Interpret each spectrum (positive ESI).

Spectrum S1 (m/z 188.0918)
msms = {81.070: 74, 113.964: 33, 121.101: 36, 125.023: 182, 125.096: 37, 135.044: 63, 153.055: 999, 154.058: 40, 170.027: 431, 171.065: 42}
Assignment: Likely formula C8H10O4 ([M+NH4]+, ion C8H14NO4+). Retention time: 1.5 min.
Fragment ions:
- 81.070: C6H9+
- 125.023: C6H5O3+ loss of C2H9NO
- 135.044: C8H7O2+ loss of 2 H2O + NH3
- 153.055: C8H9O3+ loss of H2O + NH3
- 171.065: C8H11O4+ loss of NH3

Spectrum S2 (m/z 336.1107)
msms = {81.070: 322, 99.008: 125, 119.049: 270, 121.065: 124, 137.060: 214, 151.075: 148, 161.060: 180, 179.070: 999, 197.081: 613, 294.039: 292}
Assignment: Likely formula C13H18O7S ([M+NH4]+, ion C13H22NO7S+). Retention time: 1.6 min.
Fragment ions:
- 81.070: C6H9+
- 99.008: C4H3O3+
- 119.049: C8H7O+
- 121.065: C8H9O+
- 137.060: C8H9O2+
- 151.075: C9H11O2+
- 161.060: C10H9O2+
- 179.070: C10H11O3+
- 197.081: C10H13O4+

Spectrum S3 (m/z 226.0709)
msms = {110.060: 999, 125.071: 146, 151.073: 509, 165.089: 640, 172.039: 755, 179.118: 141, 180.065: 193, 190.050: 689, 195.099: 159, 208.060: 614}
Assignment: Likely formula C10H11NO5 ([M+H]+, ion C10H12NO5+). Retention time: 1.6 min.
Chance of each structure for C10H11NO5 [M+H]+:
- O=C(O)CC(O)C(=O)Nc1ccccc1O (in silico), p=7%
- O=C(CC(O)C(=O)O)Nc1ccccc1O (in silico), p=3%
- none of these, p=90%
Fragment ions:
- 110.060: C6H8NO+
- 172.039: C10H6NO2+ loss of 3 H2O
- 180.065: C9H10NO3+ loss of CH2O2
- 190.050: C10H8NO3+ loss of 2 H2O
- 208.060: C10H10NO4+ loss of H2O

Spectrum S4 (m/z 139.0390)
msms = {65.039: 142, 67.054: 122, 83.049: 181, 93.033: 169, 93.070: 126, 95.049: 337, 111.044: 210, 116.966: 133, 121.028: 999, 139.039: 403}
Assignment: Ion formula C7H7O3+; adduct and structure open. Retention time: 1.7 min.
Fragment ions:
- 65.039: C5H5+ loss of C2H2O3
- 67.054: C5H7+ loss of C2O3
- 83.049: C5H7O+ loss of C2O2
- 93.033: C6H5O+ loss of CH2O2
- 95.049: C6H7O+ loss of CO2
- 111.044: C6H7O2+ loss of CO
- 121.028: C7H5O2+ loss of H2O
- 139.039: C7H7O3+ precursor

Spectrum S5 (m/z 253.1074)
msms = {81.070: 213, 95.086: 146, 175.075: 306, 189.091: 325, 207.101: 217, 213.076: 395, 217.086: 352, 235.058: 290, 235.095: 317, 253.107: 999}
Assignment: Formula only (level 4): C13H16O5, [M+H]+. Retention time: 1.7 min.
Fragment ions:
- 81.070: C6H9+
- 95.086: C7H11+
- 175.075: C11H11O2+ loss of C2H6O3
- 189.091: C12H13O2+ loss of CH2O2 + H2O
- 207.101: C12H15O3+ loss of CH2O2
- 213.076: C10H13O5+ loss of C3H4
- 217.086: C13H13O3+ loss of 2 H2O
- 253.107: C13H17O5+ precursor

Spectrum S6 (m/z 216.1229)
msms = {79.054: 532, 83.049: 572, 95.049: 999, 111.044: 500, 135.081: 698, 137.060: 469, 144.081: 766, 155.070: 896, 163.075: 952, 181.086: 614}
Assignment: Ion formula C10H18NO4+; adduct and structure open. Retention time: 1.7 min.
Fragment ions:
- 79.054: C6H7+
- 83.049: C5H7O+
- 95.049: C6H7O+
- 111.044: C6H7O2+
- 135.081: C9H11O+ loss of CH7NO3
- 137.060: C8H9O2+ loss of C2H9NO2
- 155.070: C8H11O3+ loss of C2H7NO
- 163.075: C10H11O2+ loss of 2 H2O + NH3
- 181.086: C10H13O3+ loss of H2O + NH3

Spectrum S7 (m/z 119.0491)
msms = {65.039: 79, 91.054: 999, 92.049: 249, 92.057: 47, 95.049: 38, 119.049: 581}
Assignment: Ion formula C8H7O+; adduct and structure open. Retention time: 1.9 min.
Fragment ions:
- 65.039: C5H5+ loss of C3H2O
- 91.054: C7H7+ loss of CO
- 119.049: C8H7O+ precursor

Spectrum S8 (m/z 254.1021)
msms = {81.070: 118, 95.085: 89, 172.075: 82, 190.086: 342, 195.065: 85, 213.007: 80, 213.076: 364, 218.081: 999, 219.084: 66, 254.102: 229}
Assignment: Ion formula C12H16NO5+; adduct and structure open. Retention time: 1.9 min.
Fragment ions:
- 81.070: C6H9+
- 95.085: C7H11+
- 172.075: C11H10NO+ loss of CH6O4
- 190.086: C11H12NO2+ loss of CH2O2 + H2O
- 195.065: C10H11O4+ loss of C2H5NO
- 213.076: C10H13O5+ loss of C2H3N
- 218.081: C12H12NO3+ loss of 2 H2O
- 254.102: C12H16NO5+ precursor

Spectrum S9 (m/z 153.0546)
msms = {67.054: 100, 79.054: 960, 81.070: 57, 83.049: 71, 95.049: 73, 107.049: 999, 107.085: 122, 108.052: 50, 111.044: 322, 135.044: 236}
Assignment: Ion formula C8H9O3+; adduct and structure open. Retention time: 1.9 min.
Fragment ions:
- 67.054: C5H7+ loss of C3H2O3
- 79.054: C6H7+ loss of C2H2O3
- 81.070: C6H9+ loss of C2O3
- 83.049: C5H7O+ loss of C3H2O2
- 95.049: C6H7O+ loss of C2H2O2
- 107.049: C7H7O+ loss of CH2O2
- 111.044: C6H7O2+ loss of C2H2O
- 135.044: C8H7O2+ loss of H2O

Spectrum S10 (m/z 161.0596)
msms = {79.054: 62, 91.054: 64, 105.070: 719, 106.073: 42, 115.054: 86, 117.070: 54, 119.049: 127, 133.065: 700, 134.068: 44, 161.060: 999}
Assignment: Ion formula C10H9O2+; adduct and structure open. Possibly formed in the source. Retention time: 1.9 min.
Fragment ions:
- 79.054: C6H7+ loss of C4H2O2
- 91.054: C7H7+ loss of C3H2O2
- 105.070: C8H9+ loss of C2O2
- 115.054: C9H7+ loss of CH2O2
- 117.070: C9H9+ loss of CO2
- 119.049: C8H7O+ loss of C2H2O
- 133.065: C9H9O+ loss of CO
- 161.060: C10H9O2+ precursor

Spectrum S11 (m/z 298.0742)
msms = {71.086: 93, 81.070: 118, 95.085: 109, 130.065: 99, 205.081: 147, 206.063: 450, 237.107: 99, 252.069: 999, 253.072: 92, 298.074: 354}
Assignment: Likely formula C13H15NO5S ([M+H]+, ion C13H16NO5S+). Retention time: 2.0 min.
Fragment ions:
- 71.086: C5H11+
- 81.070: C6H9+
- 95.085: C7H11+
- 130.065: C9H8N+
- 206.063: C11H12NOS+ loss of C2H4O4
- 252.069: C12H14NO3S+ loss of CH2O2
- 298.074: C13H16NO5S+ precursor

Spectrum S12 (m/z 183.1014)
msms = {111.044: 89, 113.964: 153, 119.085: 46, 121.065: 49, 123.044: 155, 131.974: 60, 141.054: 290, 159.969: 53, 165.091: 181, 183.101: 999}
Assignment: Ion formula C10H15O3+; adduct and structure open. Retention time: 2.1 min.
Fragment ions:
- 111.044: C6H7O2+ loss of C4H8O
- 119.085: C9H11+ loss of CH2O2 + H2O
- 121.065: C8H9O+ loss of C2H6O2
- 123.044: C7H7O2+ loss of C3H8O
- 141.054: C7H9O3+ loss of C3H6
- 165.091: C10H13O2+ loss of H2O
- 183.101: C10H15O3+ precursor

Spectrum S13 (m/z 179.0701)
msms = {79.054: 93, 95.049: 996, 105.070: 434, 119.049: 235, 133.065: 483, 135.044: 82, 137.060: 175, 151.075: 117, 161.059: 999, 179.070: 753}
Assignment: Ion formula C10H11O3+; adduct and structure open. Retention time: 2.1 min.
Fragment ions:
- 79.054: C6H7+
- 95.049: C6H7O+ loss of C4H4O2
- 105.070: C8H9+ loss of C2H2O3
- 119.049: C8H7O+ loss of C2H4O2
- 133.065: C9H9O+ loss of CH2O2
- 135.044: C8H7O2+ loss of C2H4O
- 137.060: C8H9O2+ loss of C2H2O
- 151.075: C9H11O2+ loss of CO
- 161.059: C10H9O2+ loss of H2O
- 179.070: C10H11O3+ precursor

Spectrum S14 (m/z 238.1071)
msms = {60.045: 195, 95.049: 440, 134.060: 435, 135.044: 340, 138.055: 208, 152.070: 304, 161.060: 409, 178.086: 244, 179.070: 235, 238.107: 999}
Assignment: Ion formula C12H16NO4+; adduct and structure open. Retention time: 2.1 min.
Fragment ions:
- 60.045: C2H6NO+
- 95.049: C6H7O+
- 134.060: C8H8NO+
- 135.044: C8H7O2+
- 138.055: C7H8NO2+
- 152.070: C8H10NO2+ loss of C4H6O2
- 161.060: C10H9O2+ loss of C2H7NO2
- 178.086: C10H12NO2+ loss of C2H4O2
- 179.070: C10H11O3+ loss of C2H5NO
- 238.107: C12H16NO4+ precursor

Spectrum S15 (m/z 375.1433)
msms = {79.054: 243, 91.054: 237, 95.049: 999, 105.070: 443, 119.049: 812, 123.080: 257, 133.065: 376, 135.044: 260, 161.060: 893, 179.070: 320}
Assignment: Ion formula probably C20H23O7+. Retention time: 2.1 min.
Fragment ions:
- 79.054: C6H7+
- 91.054: C7H7+
- 95.049: C6H7O+
- 105.070: C8H9+
- 119.049: C8H7O+
- 123.080: C8H11O+
- 133.065: C9H9O+
- 135.044: C8H7O2+
- 161.060: C10H9O2+
- 179.070: C10H11O3+

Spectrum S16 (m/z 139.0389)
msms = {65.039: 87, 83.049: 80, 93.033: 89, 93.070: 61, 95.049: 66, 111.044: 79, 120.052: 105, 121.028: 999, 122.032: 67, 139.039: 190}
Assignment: Ion formula C7H7O3+; adduct and structure open. Retention time: 2.2 min.
Fragment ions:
- 65.039: C5H5+ loss of C2H2O3
- 83.049: C5H7O+ loss of C2O2
- 93.033: C6H5O+ loss of CH2O2
- 95.049: C6H7O+ loss of CO2
- 111.044: C6H7O2+ loss of CO
- 121.028: C7H5O2+ loss of H2O
- 139.039: C7H7O3+ precursor

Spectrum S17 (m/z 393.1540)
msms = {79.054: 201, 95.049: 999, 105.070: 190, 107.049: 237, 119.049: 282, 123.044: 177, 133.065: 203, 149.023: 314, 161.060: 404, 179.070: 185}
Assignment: Ion formula probably C20H25O8+. Retention time: 2.2 min.
Chance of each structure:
- Vermiculine, CC(=O)CC1CCC(=O)C=CC(=O)OC(CC(C)=O)CCC(=O)C=CC(=O)O1 as [M+H]+, p=19%
- Diplopyrone, CC(O)C1C=CC2OC(=O)C=CC2O1 as [2M+H]+, p=10%
- Diplobifuranylone D, CC(O)C1C=CC(C2C=CC(=O)O2)O1 as [2M+H]+, p=3%
- none of these, p=68%
Fragment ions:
- 79.054: C6H7+
- 95.049: C6H7O+
- 105.070: C8H9+
- 107.049: C7H7O+
- 119.049: C8H7O+
- 123.044: C7H7O2+
- 133.065: C9H9O+
- 149.023: C8H5O3+
- 161.060: C10H9O2+
- 179.070: C10H11O3+

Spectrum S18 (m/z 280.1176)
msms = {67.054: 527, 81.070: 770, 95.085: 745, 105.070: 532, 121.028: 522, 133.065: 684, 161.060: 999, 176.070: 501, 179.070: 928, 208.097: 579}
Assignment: Ion formula probably C14H18NO5+. Retention time: 2.2 min.
Chance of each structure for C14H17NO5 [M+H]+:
- C=C1C(O)C2(C(=O)N1OC)C(=CCC)C=CC(=O)C2O, p=20%
- none of these, p=80%
Fragment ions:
- 67.054: C5H7+
- 81.070: C6H9+
- 95.085: C7H11+
- 105.070: C8H9+
- 121.028: C7H5O2+
- 133.065: C9H9O+
- 161.060: C10H9O2+
- 176.070: C10H10NO2+
- 179.070: C10H11O3+
- 208.097: C11H14NO3+ loss of C3H4O2

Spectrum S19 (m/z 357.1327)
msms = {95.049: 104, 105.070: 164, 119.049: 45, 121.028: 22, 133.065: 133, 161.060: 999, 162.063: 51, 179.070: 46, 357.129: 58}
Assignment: Ion formula C20H21O6+; adduct and structure open. Retention time: 2.2 min.
Fragment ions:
- 95.049: C6H7O+
- 105.070: C8H9+
- 119.049: C8H7O+
- 133.065: C9H9O+
- 161.060: C10H9O2+
- 179.070: C10H11O3+
- 357.129: C20H21O6+ precursor

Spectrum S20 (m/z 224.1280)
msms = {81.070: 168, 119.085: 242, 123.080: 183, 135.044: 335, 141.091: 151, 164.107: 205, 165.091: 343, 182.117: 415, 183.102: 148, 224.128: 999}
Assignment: Ion formula C12H18NO3+; adduct and structure open. Retention time: 2.3 min.
Fragment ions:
- 81.070: C6H9+
- 119.085: C9H11+
- 123.080: C8H11O+
- 135.044: C8H7O2+ loss of C4H11NO
- 141.091: C8H13O2+ loss of C4H5NO
- 164.107: C10H14NO+ loss of C2H4O2
- 165.091: C10H13O2+ loss of C2H5NO
- 182.117: C10H16NO2+ loss of C2H2O
- 183.102: C10H15O3+ loss of C2H3N
- 224.128: C12H18NO3+ precursor

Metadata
Organism: Alternaria
MS platform: Q Exactive
Material: fungal culture extract
Extract: ethyl acetate
Method: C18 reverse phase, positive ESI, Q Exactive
Time: 3 weeks
Title: Chemical and Genetic Fungal Diversity
